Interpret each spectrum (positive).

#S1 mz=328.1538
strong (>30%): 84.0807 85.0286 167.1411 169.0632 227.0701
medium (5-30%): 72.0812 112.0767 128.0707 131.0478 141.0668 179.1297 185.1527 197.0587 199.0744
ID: Fragments: 227.0701 C14H11O3+, 169.0632 C12H9O+, 85.0286 C4H5O2+. Ion C19H22NO4+, likely [M+H]+ of C19H21NO4; structure open. Likely class: Benzodioxoles. Confidence 0.92.

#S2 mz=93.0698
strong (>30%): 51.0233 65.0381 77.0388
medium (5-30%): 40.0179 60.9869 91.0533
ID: Fragments: 77.0388 C6H5+, 65.0381 C5H5+, 51.0233 C4H3+. The ion is C7H9+. Confidence 1.00.

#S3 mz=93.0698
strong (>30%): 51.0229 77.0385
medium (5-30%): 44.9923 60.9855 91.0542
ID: Fragments: 77.0385 C6H5+, 51.0229 C4H3+. The ion is C7H9+. Confidence 1.00.

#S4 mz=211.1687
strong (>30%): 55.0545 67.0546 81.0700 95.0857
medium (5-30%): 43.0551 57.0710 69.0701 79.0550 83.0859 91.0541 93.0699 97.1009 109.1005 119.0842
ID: Fragments: 95.0857 C7H11+, 67.0546 C5H7+, 55.0545 C4H7+. The ion is C13H23O2+. Confidence 1.00.

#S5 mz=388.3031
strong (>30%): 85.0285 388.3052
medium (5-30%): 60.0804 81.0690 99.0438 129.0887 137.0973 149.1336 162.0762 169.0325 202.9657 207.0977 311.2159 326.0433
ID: Assigned ions: 99.0438 C5H7O2+, 85.0285 C4H5O2+. [M+H]+ of CAR 14:0;O, C21H41NO5 (rule-based lipid annotation). Only the carbons, unsaturation and extra oxygens of the chain are known.

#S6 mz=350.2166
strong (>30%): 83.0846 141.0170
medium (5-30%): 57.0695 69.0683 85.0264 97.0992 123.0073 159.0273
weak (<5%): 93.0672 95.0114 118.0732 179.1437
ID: Fragment formulas: 141.0170 C6H5O4+, 83.0846 C6H11+. Ion C16H32NO7+, likely [M+NH4]+ of C16H28O7; structure open. Likely class: Organooxygen compounds. Confidence 0.93.
Candidates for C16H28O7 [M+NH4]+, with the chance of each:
  0.26 CC1CCC(C(C)C)C(OC2OC(C(=O)O)C(O)C(O)C2O)C1
  0.74 none of these

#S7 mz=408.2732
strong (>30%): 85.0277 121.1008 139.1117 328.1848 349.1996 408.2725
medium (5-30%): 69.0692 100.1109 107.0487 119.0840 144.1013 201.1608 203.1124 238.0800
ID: Main product ions: 349.1996 C20H29O5+, 139.1117 C9H15O+, 121.1008 C9H13+, 107.0487 C7H7O+, 85.0277 C4H5O2+, 69.0692 C5H9+. Fragments are those of a acylcarnitine. Mass fits CAR 16:4;O, C23H37NO5, as [M+H]+.

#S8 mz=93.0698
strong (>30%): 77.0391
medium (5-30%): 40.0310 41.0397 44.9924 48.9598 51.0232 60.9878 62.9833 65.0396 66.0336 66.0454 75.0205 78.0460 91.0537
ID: Fragment formulas: 77.0391 C6H5+, 65.0396 C5H5+, 51.0232 C4H3+, 41.0397 C3H5+. The ion is C7H9+. Confidence 1.00.

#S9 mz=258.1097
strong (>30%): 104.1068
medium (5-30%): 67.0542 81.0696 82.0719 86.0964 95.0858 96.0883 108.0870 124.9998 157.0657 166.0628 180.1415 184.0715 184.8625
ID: Losses: C3H6O2 (methyl acetate or propionic acid) to 184.0715. Diagnostic: 184.0715 phosphocholine head group, 104.1068 choline. C8H20NO6P, [M+H]+: Glycero-3-phosphocholine or an isomer (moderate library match). C[N+](C)(C)CCOP(=O)([O-])OCC(O)CO.

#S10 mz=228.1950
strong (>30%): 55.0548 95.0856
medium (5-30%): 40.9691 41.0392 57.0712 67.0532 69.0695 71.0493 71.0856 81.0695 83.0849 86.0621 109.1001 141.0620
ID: Fragment formulas: 109.1001 C8H13+, 95.0856 C7H11+, 71.0493 C4H7O+, 55.0548 C4H7+. The ion is C13H26NO2+. Confidence 0.99.

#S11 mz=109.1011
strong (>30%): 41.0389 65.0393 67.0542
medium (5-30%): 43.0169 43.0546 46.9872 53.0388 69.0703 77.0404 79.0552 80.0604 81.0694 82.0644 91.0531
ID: Main product ions: 67.0542 C5H7+, 41.0389 C3H5+. The ion is C8H13+. Confidence 0.95.

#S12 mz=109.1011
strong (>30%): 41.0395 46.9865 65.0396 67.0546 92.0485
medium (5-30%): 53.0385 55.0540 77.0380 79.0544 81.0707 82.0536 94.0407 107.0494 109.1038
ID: Fragment formulas: 67.0546 C5H7+, 65.0396 C5H5+, 55.0540 C4H7+, 41.0395 C3H5+. The ion is C8H13+. Confidence 0.95.

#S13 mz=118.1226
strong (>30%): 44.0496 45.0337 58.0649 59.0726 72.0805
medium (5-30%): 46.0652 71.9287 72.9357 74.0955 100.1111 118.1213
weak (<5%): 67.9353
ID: Formula C6H15NO, ion [M+H]+. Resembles N,N-Diethylethanolamine (CCN(CC)CCO) but not peak for peak; possibly an isomer. Compound class: Organonitrogen compounds.

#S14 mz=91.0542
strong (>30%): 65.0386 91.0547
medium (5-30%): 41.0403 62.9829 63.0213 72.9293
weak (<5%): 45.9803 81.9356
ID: The ion is C7H7+. Confidence 0.95.

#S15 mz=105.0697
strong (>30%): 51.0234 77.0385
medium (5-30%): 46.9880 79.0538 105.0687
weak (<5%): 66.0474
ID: Fragments: 79.0538 C6H7+, 77.0385 C6H5+, 51.0234 C4H3+. The ion is C8H9+. Confidence 1.00.

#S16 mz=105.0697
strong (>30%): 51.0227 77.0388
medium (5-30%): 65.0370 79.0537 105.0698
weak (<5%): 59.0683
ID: Peaks explained: 79.0537 C6H7+, 77.0388 C6H5+, 51.0227 C4H3+. The ion is C8H9+. Confidence 1.00.

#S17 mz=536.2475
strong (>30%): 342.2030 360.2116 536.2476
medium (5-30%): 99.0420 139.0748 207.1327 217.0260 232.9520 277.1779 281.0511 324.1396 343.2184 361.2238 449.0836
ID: No annotation.

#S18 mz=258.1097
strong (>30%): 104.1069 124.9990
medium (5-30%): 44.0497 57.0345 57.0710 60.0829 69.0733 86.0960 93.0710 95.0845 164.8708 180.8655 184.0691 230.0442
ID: Fragments: 124.9990 C2H6O4P+, 104.1069 C5H14NO+, 86.0960 C5H12N+. [M+H]+ of C8H20NO6P. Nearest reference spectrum Glycero-3-phosphocholine, C[N+](C)(C)CCOP(=O)([O-])OCC(O)CO; the fit is partial, so an isomer is as likely. Compound class: Lipids and lipid-like molecules > Glycerophospholipids.

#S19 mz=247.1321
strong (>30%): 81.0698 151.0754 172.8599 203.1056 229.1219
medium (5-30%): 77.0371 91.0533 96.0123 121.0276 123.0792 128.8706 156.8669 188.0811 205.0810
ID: Main product ions: 229.1219 C15H17O2+, 203.1056 C13H15O2+, 151.0754 C9H11O2+, 81.0698 C6H9+. The ion is C15H19O3+. Confidence 0.99.

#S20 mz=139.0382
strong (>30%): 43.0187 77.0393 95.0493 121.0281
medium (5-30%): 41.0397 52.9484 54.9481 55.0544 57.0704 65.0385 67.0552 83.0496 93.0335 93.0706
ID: Fragment formulas: 121.0281 C7H5O2+, 95.0493 C6H7O+, 77.0393 C6H5+. Ion C7H7O3+, likely [M+H]+ of C7H6O3; structure open. Confidence 0.95.

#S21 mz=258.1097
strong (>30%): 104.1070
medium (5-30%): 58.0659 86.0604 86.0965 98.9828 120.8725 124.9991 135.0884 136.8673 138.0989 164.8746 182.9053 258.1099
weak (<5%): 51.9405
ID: Main product ions: 124.9991 C2H6O4P+, 104.1070 C5H14NO+, 86.0965 C5H12N+. The ion is C8H21NO6P+. Likely class: Glycerophospholipids. Confidence 0.91.

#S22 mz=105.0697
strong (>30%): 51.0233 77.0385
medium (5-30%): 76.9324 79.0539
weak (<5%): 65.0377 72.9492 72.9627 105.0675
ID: Fragments: 79.0539 C6H7+, 77.0385 C6H5+, 65.0377 C5H5+, 51.0233 C4H3+. The ion is C8H9+. Confidence 1.00.

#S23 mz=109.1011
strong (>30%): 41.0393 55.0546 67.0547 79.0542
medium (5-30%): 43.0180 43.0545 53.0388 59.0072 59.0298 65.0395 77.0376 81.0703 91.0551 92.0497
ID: Fragments: 79.0542 C6H7+, 67.0547 C5H7+, 55.0546 C4H7+. The ion is C8H13+. Confidence 0.99.

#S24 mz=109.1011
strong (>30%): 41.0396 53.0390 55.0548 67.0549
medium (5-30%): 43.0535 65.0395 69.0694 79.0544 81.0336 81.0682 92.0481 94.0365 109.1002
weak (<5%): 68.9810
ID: Assigned ions: 79.0544 C6H7+, 67.0549 C5H7+, 65.0395 C5H5+, 55.0548 C4H7+, 53.0390 C4H5+, 41.0396 C3H5+. The ion is C8H13+. Confidence 0.99.

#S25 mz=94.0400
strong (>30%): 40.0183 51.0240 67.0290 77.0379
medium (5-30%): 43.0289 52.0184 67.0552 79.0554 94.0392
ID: Ion C4H4N3+, likely [M+H]+ of C4H3N3; structure open. Confidence 0.90.
Candidates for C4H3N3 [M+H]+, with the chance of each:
  0.08 2-(aminomethylidene)propanedinitrile, N#CC(C#N)=CN
  0.06 1H-imidazole-5-carbonitrile, N#Cc1cnc[nH]1
  0.86 none of these

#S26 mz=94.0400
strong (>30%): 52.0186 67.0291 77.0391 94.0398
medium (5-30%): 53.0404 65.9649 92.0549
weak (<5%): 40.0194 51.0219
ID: Peaks explained: 67.0291 C3H3N2+, 52.0186 C3H2N+. Ion C4H4N3+, likely [M+H]+ of C4H3N3; structure open. Confidence 0.91.
Candidates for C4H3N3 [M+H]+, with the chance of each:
  0.08 2-(aminomethylidene)propanedinitrile, N#CC(C#N)=CN
  0.06 1H-imidazole-5-carbonitrile, N#Cc1cnc[nH]1
  0.86 none of these

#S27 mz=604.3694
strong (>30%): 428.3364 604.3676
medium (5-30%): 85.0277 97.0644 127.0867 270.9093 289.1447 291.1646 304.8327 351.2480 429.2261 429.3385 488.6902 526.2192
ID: Unassigned.

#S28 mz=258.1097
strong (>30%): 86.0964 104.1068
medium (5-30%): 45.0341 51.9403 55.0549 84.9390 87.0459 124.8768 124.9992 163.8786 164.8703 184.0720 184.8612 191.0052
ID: Main product ions: 124.9992 C2H6O4P+, 104.1068 C5H14NO+, 86.0964 C5H12N+. The ion is C8H21NO6P+. Confidence 0.96.

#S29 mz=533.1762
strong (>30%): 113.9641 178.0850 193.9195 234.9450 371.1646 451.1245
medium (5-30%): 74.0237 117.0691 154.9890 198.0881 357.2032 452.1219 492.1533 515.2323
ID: No annotation.

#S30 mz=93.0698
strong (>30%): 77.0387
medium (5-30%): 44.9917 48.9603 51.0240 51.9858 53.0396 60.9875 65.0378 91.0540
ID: Assigned ions: 77.0387 C6H5+, 51.0240 C4H3+. The ion is C7H9+. Confidence 1.00.

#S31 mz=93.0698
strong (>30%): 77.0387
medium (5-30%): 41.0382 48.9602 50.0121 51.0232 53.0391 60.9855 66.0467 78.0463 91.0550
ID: Fragment formulas: 77.0387 C6H5+, 53.0391 C4H5+, 51.0232 C4H3+, 41.0382 C3H5+. The ion is C7H9+. Confidence 1.00.

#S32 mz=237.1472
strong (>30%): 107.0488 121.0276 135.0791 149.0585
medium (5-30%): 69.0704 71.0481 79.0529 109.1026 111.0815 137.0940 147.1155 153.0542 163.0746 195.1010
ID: Main product ions: 149.0585 C9H9O2+, 135.0791 C9H11O+, 121.0276 C7H5O2+, 107.0488 C7H7O+. Ion C14H21O3+, likely [M+H]+ of C14H20O3; structure open. Confidence 0.92.

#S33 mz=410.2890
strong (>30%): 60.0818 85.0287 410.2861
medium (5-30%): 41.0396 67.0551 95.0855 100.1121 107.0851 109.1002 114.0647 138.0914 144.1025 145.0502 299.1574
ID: Fragment formulas: 107.0851 C8H11+, 95.0855 C7H11+, 85.0287 C4H5O2+, 60.0818 C3H10N+. [M+H]+ of CAR 16:3;O, C23H39NO5 (rule-based lipid annotation).

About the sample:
Organism or sample type: Homo sapiens
Mass spectrometer: 6545 Q-TOF LC/MS
Study: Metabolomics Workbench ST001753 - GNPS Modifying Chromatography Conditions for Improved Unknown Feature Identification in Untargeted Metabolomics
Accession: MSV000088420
